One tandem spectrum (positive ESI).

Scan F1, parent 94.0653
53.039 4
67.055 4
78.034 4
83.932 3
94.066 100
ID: Composition C6H8N+; not identified further. (p = 1.00). Eluted at 190 s. Energy setting: 35.
Assigned peaks: 94.066: C6H8N+ precursor; 78.034: C5H4N+; 67.055: C5H7+; 53.039: C4H5+

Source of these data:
Species: Vibrio cholerae
Acquired on: Thermo Fusion Orbitrap
Strain: N16961 background
Material: bacterial cells
Method: hilic pos
Genotype: wild type
This injection: sample source: Bacterial origin
Title: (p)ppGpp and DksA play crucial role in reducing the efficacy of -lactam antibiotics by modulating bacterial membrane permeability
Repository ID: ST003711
